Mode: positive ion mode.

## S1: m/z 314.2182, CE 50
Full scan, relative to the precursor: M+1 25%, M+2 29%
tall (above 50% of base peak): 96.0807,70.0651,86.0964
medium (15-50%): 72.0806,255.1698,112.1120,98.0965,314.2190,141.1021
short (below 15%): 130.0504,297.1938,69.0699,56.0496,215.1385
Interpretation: Ion formula probably C14H28N5O3+. Confidence 0.76. Retention 357 s.

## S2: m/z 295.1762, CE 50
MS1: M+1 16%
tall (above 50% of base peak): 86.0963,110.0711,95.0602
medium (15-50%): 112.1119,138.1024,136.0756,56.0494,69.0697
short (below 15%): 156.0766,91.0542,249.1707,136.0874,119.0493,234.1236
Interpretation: C14H23N4O3+; most likely C14H22N4O3 as [M+H]+. No structure assigned. Confidence 0.78. Retention 359 s.

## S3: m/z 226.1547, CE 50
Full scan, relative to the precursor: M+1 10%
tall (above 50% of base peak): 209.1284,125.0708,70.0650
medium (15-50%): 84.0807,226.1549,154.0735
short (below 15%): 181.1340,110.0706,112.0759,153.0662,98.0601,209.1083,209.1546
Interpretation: C11H20N3O2+; most likely C11H19N3O2 as [M+H]+. No structure assigned. Confidence 0.83. Retention 358 s.
Structure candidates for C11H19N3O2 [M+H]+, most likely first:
  NCCCCC1NC(=O)C2CCCN2C1=O, p=30%
  none of these, p=70%

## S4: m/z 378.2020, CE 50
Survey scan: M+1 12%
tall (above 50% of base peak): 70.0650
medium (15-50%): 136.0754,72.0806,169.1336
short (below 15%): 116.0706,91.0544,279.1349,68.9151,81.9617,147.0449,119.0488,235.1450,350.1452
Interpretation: C19H28N3O5+; most likely C19H27N3O5 as [M+H]+. No structure assigned. Likely class: Carboxylic acids and derivatives. Confidence 0.96. Retention 358 s.
Structure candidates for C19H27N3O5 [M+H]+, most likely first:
  Val-Tyr-Pro, CC(C)C(N)C(=O)NC(Cc1ccc(O)cc1)C(=O)N1CCCC1C(=O)O, p=51%
  Tyr-Val-Pro, CC(C)C(NC(=O)C(N)Cc1ccc(O)cc1)C(=O)N1CCCC1C(=O)O, p=5%
  none of these, p=44%

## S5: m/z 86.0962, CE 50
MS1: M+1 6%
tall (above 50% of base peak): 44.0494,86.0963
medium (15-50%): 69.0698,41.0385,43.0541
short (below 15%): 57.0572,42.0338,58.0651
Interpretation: Composition C5H12N+; not identified further. May be an in-source fragment. Confidence 1.00. Retention 360 s.

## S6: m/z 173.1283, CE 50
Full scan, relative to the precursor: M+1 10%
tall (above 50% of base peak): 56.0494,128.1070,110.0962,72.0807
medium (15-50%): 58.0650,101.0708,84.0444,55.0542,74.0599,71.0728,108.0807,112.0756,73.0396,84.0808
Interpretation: Composition C8H17N2O2+; not identified further. Confidence 0.99. Retention 357 s.

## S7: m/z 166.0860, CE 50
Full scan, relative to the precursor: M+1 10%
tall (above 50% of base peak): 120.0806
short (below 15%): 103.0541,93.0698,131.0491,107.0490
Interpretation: Phenylalanine, C9H11NO2, [M+H]+, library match (level 2). SMILES NC(Cc1ccccc1)C(=O)O Isomers are not excluded. (Carboxylic acids and derivatives). Retention 361 s.

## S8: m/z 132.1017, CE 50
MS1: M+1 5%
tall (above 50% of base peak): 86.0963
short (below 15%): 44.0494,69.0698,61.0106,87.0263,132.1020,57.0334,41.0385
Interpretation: Formula C6H13NO2, ion [M+H]+. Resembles Leucine (C(=O)(O)C(N)CC(C)C) but not peak for peak; possibly an isomer. Alternative with the same formula: Norleucine (CCCCC(N)C(=O)O). Belongs to Carboxylic acids and derivatives. Retention 360 s.

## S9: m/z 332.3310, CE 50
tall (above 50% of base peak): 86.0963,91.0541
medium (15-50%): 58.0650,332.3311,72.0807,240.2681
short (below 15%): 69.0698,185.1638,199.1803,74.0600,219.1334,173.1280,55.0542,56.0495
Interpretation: C23H42N+; most likely C23H42N as [M]+. No structure assigned. Likely class: Benzene and substituted derivatives. Confidence 0.98. Retention 356 s.
Structure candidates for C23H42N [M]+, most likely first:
  benzyl-dodecyl-diethylazanium, CCCCCCCCCCCC[N+](CC)(CC)Cc1ccccc1, p=17%
  Benzyl-dimethyl-tetradecylammonium, CCCCCCCCCCCCCC[N+](C)(C)Cc1ccccc1, p=7%
  none of these, p=76%

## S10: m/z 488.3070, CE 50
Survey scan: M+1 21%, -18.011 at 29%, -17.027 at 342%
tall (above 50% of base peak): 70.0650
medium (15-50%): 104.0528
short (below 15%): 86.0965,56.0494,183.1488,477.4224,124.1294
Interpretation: Composition C22H42N5O7+; not identified further. This ion alone may not settle the call. Confidence 0.97. Retention 361 s.

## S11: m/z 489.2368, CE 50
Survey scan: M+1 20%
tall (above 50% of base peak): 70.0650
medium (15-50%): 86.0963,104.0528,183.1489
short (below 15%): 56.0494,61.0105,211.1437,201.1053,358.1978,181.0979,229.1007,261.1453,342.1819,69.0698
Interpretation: C21H37N4O7S+; most likely C21H36N4O7S as [M+H]+. No structure assigned. Confidence 0.97. Retention 360 s.
Structure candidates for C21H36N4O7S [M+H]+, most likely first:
  CCC(C)C(NC(=O)C1CCCN1C(=O)C(N)CCSC)C(=O)NC(CCC(=O)O)C(=O)O (in silico), p=15%
  none of these, p=85%

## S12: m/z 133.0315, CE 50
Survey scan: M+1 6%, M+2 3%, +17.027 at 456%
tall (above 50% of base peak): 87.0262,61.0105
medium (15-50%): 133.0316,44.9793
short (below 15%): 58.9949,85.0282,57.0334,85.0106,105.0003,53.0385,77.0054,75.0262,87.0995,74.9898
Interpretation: Composition C5H9O2S+; not identified further. Confidence 1.00. Retention 360 s.

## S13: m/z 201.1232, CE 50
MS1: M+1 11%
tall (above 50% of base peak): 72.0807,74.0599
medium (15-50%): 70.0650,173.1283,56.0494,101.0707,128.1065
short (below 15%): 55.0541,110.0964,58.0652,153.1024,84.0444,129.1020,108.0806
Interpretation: Composition C9H17N2O3+; not identified further. Confidence 1.00. Retention 359 s.

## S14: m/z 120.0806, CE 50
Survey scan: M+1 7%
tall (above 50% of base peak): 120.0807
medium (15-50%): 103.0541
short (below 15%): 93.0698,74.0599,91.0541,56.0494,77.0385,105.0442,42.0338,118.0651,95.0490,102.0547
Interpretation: Composition C8H10N+; not identified further. May be an in-source fragment. Confidence 1.00. Retention 360 s.

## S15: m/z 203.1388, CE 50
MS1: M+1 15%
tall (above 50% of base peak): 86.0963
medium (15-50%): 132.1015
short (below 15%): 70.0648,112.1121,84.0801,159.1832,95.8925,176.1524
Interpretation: Composition C9H19N2O3+; not identified further. Likely class: Carboxylic acids and derivatives. Confidence 1.00. Retention 360 s.

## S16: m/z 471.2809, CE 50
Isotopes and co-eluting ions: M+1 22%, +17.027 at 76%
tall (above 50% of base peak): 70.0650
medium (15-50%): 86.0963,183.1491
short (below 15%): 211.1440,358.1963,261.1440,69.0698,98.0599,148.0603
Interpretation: Level 3: related to the [M+H]+ ion of diprotin A, CCC(C)C(N)C(=O)N1CCCC1C(=O)NC(C(=O)O)C(C)CC, with +C5H7NO3 (+129.0426 Da). Formula C22H38N4O7, [M+H]+. The scaffold is a hypothesis. Retention 357 s.

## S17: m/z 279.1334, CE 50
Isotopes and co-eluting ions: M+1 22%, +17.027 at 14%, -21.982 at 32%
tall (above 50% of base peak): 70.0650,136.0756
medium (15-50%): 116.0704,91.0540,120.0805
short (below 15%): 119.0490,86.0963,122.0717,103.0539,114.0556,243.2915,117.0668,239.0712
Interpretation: Putatively tyrosyl-proline (C14H18N2O4, [M+H]+): c1(O)ccc(CC(N)C(=O)N2CCCC2C(=O)O)cc1. Retention 361 s.

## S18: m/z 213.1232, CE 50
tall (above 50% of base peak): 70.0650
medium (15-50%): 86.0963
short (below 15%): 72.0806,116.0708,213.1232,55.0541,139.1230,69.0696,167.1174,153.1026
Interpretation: Composition C10H17N2O3+; not identified further. Confidence 1.00. Retention 356 s.

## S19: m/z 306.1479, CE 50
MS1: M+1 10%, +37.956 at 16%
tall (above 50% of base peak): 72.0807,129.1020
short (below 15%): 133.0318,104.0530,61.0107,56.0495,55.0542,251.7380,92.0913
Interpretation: C12H24N3O4S+; most likely C12H23N3O4S as [M+H]+. No structure assigned. Confidence 0.95. Retention 358 s.
Structure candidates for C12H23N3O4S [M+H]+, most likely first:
  Val-Gly-Met, CSCCC(NC(=O)CNC(=O)C(N)C(C)C)C(=O)O, p=23%
  Gly-Val-Met, CSCCC(NC(=O)C(NC(=O)CN)C(C)C)C(=O)O, p=10%
  none of these, p=67%

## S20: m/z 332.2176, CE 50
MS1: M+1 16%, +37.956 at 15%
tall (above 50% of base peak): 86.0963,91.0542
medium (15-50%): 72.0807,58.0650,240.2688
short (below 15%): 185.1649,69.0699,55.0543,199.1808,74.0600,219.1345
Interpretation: C15H30N3O5+; most likely C15H29N3O5 as [M+H]+. No structure assigned. Confidence 0.97. Retention 357 s.
Structure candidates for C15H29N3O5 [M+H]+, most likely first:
  Ile-Thr-Val, CCC(C)C(N)C(=O)NC(C(=O)NC(C(=O)O)C(C)C)C(C)O, p=50%
  Leu-Thr-Val, CC(C)CC(N)C(=O)NC(C(=O)NC(C(=O)O)C(C)C)C(C)O, p=8%
  none of these, p=42%

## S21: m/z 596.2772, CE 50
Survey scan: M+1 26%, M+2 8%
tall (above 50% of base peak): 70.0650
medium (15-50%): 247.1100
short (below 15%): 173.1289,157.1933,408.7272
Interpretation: No confident match or formula. Retention 362 s.

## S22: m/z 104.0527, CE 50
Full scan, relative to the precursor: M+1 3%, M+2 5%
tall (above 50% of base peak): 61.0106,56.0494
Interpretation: Composition C4H10NS+; not identified further. May be an in-source fragment. Confidence 1.00. Retention 361 s.

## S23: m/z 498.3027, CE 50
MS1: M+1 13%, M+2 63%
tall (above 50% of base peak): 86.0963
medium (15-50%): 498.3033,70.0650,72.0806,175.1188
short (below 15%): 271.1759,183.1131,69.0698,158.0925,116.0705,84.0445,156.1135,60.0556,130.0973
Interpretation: Composition C22H40N7O6+; not identified further. Likely class: Polypeptides. Confidence 0.97. Retention 360 s.

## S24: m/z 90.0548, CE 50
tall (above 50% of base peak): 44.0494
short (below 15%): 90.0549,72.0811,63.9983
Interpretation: Composition C3H8NO2+; not identified further. May be an in-source fragment. Confidence 1.00. Retention 357 s.

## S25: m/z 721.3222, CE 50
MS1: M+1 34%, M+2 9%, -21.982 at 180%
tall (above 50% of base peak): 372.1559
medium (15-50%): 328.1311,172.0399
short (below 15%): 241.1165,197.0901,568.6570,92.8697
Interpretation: Composition C28H54N6NaO10S2+; not identified further. Likely class: Carboxylic acids and derivatives. Confidence 0.98. Retention 360 s.

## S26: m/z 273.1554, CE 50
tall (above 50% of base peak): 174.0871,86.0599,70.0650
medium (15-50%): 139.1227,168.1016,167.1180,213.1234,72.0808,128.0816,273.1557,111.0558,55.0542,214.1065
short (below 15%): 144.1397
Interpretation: C11H21N4O4+; most likely C11H20N4O4 as [M+H]+. No structure assigned. Likely class: Carboxylic acids and derivatives. Confidence 0.98. Retention 361 s.

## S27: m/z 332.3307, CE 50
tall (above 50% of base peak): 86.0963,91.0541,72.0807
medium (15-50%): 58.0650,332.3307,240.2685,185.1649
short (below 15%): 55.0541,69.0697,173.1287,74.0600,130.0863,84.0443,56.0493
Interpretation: C23H42N+; most likely C23H42N as [M]+. No structure assigned. Likely class: Benzene and substituted derivatives. Confidence 0.98. Retention 361 s.
Structure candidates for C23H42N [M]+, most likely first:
  benzyl-dodecyl-diethylazanium, CCCCCCCCCCCC[N+](CC)(CC)Cc1ccccc1, p=17%
  Benzyl-dimethyl-tetradecylammonium, CCCCCCCCCCCCCC[N+](C)(C)Cc1ccccc1, p=7%
  none of these, p=76%

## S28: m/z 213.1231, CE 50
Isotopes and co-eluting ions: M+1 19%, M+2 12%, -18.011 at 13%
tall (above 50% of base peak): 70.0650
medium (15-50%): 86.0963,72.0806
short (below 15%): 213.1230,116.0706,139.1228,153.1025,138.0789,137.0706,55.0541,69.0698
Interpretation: Composition C10H17N2O3+; not identified further. Confidence 1.00. Retention 361 s.

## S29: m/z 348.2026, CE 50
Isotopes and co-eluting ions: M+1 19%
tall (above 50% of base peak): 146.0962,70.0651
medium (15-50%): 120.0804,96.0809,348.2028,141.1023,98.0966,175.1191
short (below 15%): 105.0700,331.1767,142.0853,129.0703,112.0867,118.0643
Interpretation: Composition C17H26N5O3+; not identified further. Likely class: Carboxylic acids and derivatives. Confidence 0.99. Retention 356 s.

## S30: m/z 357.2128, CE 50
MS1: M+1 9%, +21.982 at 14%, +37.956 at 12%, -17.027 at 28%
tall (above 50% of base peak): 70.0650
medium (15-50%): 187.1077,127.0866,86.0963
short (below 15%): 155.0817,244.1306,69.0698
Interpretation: C16H29N4O5+; most likely C16H28N4O5 as [M+H]+. No structure assigned. Likely class: Polypeptides. Confidence 1.00. Retention 356 s.
Structure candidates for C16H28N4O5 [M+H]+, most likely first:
  CCC(C)C(N)C(=O)NCC(=O)N1CCCC1C(=O)NC(C)C(=O)O (in silico), p=20%
  none of these, p=80%

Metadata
Source: Escherichia coli
Acquired on: Thermo Orbitrap Exploris 240
Material: culture supernatant
Time: 4 h
Treatment: untreated growth control
Strain: clinical isolate
Project: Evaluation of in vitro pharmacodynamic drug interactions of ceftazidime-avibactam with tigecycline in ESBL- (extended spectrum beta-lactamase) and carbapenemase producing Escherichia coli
